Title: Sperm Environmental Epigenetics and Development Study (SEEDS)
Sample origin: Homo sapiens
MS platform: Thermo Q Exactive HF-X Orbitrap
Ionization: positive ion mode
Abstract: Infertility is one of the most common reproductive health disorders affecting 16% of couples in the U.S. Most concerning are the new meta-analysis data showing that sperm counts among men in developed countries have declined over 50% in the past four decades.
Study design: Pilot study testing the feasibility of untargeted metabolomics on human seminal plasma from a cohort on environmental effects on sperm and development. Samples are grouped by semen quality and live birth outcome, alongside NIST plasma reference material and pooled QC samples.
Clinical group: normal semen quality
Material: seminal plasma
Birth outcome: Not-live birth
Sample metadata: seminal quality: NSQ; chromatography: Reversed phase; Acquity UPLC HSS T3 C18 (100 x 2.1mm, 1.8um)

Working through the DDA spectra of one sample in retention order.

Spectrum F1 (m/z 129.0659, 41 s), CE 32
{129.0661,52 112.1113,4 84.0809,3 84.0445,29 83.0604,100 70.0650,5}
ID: The ion is C5H9N2O2+.
Peak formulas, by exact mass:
70.0650 C4H8N+ loss of CHNO2
83.0604 C4H7N2+ loss of CH2O2
84.0445 C4H6NO+ loss of CH3NO
129.0661 precursor

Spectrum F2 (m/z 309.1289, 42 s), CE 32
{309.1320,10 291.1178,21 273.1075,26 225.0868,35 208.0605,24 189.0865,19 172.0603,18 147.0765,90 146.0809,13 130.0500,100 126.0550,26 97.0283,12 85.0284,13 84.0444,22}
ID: Ion C11H21N2O8+, likely [M+H]+ of C11H20N2O8; structure open.
Candidates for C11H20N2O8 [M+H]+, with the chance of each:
0.12 NC(=O)CCC(NCC1(O)OCC(O)C(O)C1O)C(=O)O
0.10 NC(=O)CCC(NCC(=O)C(O)C(O)C(O)CO)C(=O)O
0.09 NC(=O)CCC(NC(C=O)C(O)C(O)C(O)CO)C(=O)O (in silico)
0.05 NC(=O)CCC(NC1OC(CO)C(O)C(O)C1O)C(=O)O
0.64 other
Peak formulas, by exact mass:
84.0444 C4H6NO+
85.0284 C4H5O2+
97.0283 C5H5O2+
126.0550 C6H8NO2+ loss of C5H13NO6
130.0500 C5H8NO3+ loss of C6H13NO5
146.0809 C6H12NO3+ loss of C5H9NO5
147.0765 C5H11N2O3+ loss of C6H10O5
172.0603 C7H10NO4+ loss of C4H11NO4
189.0865 C7H13N2O4+ loss of C4H8O4
208.0605 C10H10NO4+ loss of CH11NO4
225.0868 C10H13N2O4+ loss of CH8O4
273.1075 C11H17N2O6+ loss of 2 H2O
291.1178 C11H19N2O7+ loss of H2O
309.1320 precursor

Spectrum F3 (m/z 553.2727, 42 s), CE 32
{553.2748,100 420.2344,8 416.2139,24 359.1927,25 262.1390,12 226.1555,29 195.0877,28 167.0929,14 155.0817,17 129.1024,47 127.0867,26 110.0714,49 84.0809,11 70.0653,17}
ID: Ion C23H37N8O8+, likely [M+H]+ of C23H36N8O8; structure open.
Peak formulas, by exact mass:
70.0653 C4H8N+
84.0809 C5H10N+
110.0714 C5H8N3+
127.0867 C6H11N2O+
129.1024 C6H13N2O+
155.0817 C7H11N2O2+
167.0929 C7H11N4O+
195.0877 C8H11N4O2+
226.1555 C11H20N3O2+
359.1927 C15H27N4O6+ loss of C8H10N4O2
416.2139 C17H30N5O7+ loss of C6H7N3O
553.2748 precursor

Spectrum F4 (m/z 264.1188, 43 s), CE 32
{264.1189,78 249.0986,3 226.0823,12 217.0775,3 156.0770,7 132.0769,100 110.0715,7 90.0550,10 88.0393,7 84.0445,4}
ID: Best ion formula, uncertain: C9H18N3O6+.
Peak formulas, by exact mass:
84.0445 C4H6NO+ loss of C5H12N2O5
88.0393 C3H6NO2+ loss of C6H12N2O4
90.0550 C3H8NO2+ loss of C6H10N2O4
110.0715 C5H8N3+ loss of C4H10O6
132.0769 C4H10N3O2+ loss of C5H8O4
156.0770 C6H10N3O2+ loss of C3H8O4
264.1189 precursor

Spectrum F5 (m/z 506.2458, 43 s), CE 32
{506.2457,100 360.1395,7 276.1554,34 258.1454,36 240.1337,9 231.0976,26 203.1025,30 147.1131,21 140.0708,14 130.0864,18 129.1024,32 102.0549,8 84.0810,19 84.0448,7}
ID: Ion C20H36N5O10+, likely [M+H]+ of C20H35N5O10; structure open. Class: Polypeptides.
Candidates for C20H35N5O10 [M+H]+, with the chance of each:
0.12 CC(O)C(N)C(=O)NC(CCC(=O)O)C(=O)NC(CCC(=O)O)C(=O)NC(CCCCN)C(=O)O (in silico)
0.88 other
Peak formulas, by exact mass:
84.0448 C4H6NO+
84.0810 C5H10N+
102.0549 C4H8NO2+
129.1024 C6H13N2O+
130.0864 C6H12NO2+
140.0708 C7H10NO2+
147.1131 C6H15N2O2+
203.1025 C8H15N2O4+
231.0976 C9H15N2O5+
240.1337 C11H18N3O3+
258.1454 C11H20N3O4+
276.1554 C11H22N3O5+
360.1395 C14H22N3O8+ loss of C6H14N2O2
506.2457 precursor

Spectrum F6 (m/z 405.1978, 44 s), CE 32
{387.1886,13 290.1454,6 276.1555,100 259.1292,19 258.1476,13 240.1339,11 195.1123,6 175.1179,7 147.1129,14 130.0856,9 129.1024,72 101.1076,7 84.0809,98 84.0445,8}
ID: Ion C16H29N4O8+, likely [M+H]+ of C16H28N4O8; structure open. Class: Carboxylic acids and derivatives.
Peak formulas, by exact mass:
84.0445 C4H6NO+
84.0809 C5H10N+
101.1076 C5H13N2+
129.1024 C6H13N2O+
130.0856 C6H12NO2+
147.1129 C6H15N2O2+
195.1123 C10H15N2O2+
240.1339 C11H18N3O3+ loss of C5H11NO5
258.1476 C14H18N4O+•
259.1292 C11H19N2O5+ loss of C5H10N2O3
276.1555 C11H22N3O5+ loss of C5H7NO3
387.1886 C16H27N4O7+ loss of H2O

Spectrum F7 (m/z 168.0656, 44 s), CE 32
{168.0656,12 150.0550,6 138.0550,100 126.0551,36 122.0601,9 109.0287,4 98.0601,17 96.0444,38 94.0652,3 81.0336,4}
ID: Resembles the [M+H-2H2O]+ spectrum of N-Acetyl-D-Mannosamine (CC(O)=NC(C=O)C(O)C(O)C(O)CO, m/z 186.0761); the precursor differs by -H2O. Ion formula C8H10NO3+. The scaffold is a hypothesis.
Peak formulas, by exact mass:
81.0336 C5H5O+ loss of C3H5NO2
96.0444 C5H6NO+ loss of C3H4O2
98.0601 C5H8NO+ loss of C3H2O2
109.0287 C6H5O2+ loss of C2H5NO
126.0551 C6H8NO2+ loss of C2H2O
138.0550 C7H8NO2+ loss of CH2O
150.0550 C8H8NO2+ loss of H2O
168.0656 precursor

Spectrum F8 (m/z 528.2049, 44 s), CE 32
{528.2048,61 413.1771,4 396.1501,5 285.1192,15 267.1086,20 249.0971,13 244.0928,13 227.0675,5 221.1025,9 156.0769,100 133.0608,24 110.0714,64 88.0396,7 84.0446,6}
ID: Ion C20H30N7O10+, likely [M+H]+ of C20H29N7O10; structure open. Class: Polypeptides.
Candidates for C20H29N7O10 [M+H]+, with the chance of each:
0.21 NC(=O)CCC(NC(=O)C(N)CC(=O)O)C(=O)NC(CCC(=O)O)C(=O)NC(Cc1cnc[nH]1)C(=O)O (in silico)
0.79 other
Peak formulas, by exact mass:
84.0446 C4H6NO+
88.0396 C3H6NO2+
110.0714 C5H8N3+
133.0608 C4H9N2O3+
156.0769 C6H10N3O2+
227.0675 C10H7N6O+
244.0928 C9H14N3O5+
249.0971 C10H17O7+
528.2048 precursor

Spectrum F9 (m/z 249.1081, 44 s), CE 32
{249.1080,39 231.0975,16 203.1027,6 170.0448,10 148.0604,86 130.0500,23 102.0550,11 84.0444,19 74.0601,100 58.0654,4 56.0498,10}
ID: The ion is C9H17N2O6+.
Peak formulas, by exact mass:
56.0498 C3H6N+ loss of C6H11NO6
74.0601 C3H8NO+ loss of C6H9NO5
84.0444 C4H6NO+ loss of C5H11NO5
102.0550 C4H8NO2+ loss of C5H9NO4
130.0500 C5H8NO3+ loss of C4H9NO3
148.0604 C5H10NO4+ loss of C4H7NO2
170.0448 C7H8NO4+ loss of C2H9NO2
203.1027 C8H15N2O4+ loss of CH2O2
231.0975 C9H15N2O5+ loss of H2O
249.1080 precursor

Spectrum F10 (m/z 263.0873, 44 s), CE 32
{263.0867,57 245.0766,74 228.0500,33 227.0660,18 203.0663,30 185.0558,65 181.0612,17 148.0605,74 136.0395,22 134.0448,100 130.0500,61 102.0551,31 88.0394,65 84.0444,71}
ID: Ion C9H15N2O7+, likely [M+H]+ of C9H14N2O7; structure open.
Candidates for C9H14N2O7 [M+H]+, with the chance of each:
0.24 Asp-Glu, NC(CC(=O)O)C(=O)NC(CCC(=O)O)C(=O)O
0.16 NC(CCC(=O)O)C(=O)NC(CC(=O)O)C(=O)O
0.10 Glutamylaspartate, NC(CCC(=O)NC(CC(=O)O)C(=O)O)C(=O)O
0.50 other
Peak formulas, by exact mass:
84.0444 C4H6NO+ loss of C5H9NO6
88.0394 C3H6NO2+ loss of C6H9NO5
102.0551 C4H8NO2+ loss of C5H7NO5
130.0500 C5H8NO3+ loss of C4H7NO4
134.0448 C4H8NO4+ loss of C5H7NO3
136.0395 C7H6NO2+ loss of C2H9NO5
148.0605 C5H10NO4+ loss of C4H5NO3
181.0612 C8H9N2O3+ loss of CH6O4
185.0558 C7H9N2O4+ loss of C2H6O3
203.0663 C7H11N2O5+ loss of C2H4O2
227.0660 C9H11N2O5+ loss of 2 H2O
228.0500 C9H10NO6+ loss of H2O + NH3
245.0766 C9H13N2O6+ loss of H2O
263.0867 precursor

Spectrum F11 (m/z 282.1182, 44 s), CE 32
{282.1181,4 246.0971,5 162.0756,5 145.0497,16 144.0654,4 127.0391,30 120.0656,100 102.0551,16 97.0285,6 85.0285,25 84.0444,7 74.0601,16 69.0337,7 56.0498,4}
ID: Ion C10H20NO8+, likely [M+H]+ of C10H19NO8; structure open. Class: Carboxylic acids and derivatives.
Candidates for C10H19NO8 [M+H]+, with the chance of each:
0.18 CC(O)C(NC1(CO)OC(CO)C(O)C1O)C(=O)O
0.15 CC(O)C(NC1OC(CO)C(O)C(O)C1O)C(=O)O
0.06 CC(OCC1OC(O)C(O)C(O)C1O)C(N)C(=O)O
0.05 O-(alpha-mannosyl)-threonine, CC(OC1OC(CO)C(O)C(O)C1O)C(N)C(=O)O
0.56 other
Peak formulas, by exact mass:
69.0337 C4H5O+
74.0601 C3H8NO+
84.0444 C4H6NO+ loss of C6H14O7
85.0285 C4H5O2+ loss of C6H15NO6
97.0285 C5H5O2+ loss of C5H15NO6
102.0551 C4H8NO2+ loss of C6H12O6
120.0656 C4H10NO3+ loss of C6H10O5
127.0391 C6H7O3+ loss of C4H13NO5
144.0654 C6H10NO3+ loss of C4H10O5
145.0497 C6H9O4+ loss of C4H11NO4
162.0756 C6H12NO4+ loss of C4H8O4
246.0971 C10H16NO6+ loss of 2 H2O
282.1181 precursor

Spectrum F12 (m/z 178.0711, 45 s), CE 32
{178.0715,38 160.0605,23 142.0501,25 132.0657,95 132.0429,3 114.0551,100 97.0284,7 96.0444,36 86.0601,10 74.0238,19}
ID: The ion is C6H12NO5+.
Peak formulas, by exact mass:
74.0238 C2H4NO2+ loss of C4H8O3
86.0601 C4H8NO+ loss of C2H4O4
96.0444 C5H6NO+ loss of CH6O4
97.0284 C5H5O2+ loss of CH7NO3
114.0551 C5H8NO2+ loss of CH2O2 + H2O
132.0657 C5H10NO3+ loss of CH2O2
142.0501 C6H8NO3+ loss of 2 H2O
160.0605 C6H10NO4+ loss of H2O
178.0715 precursor
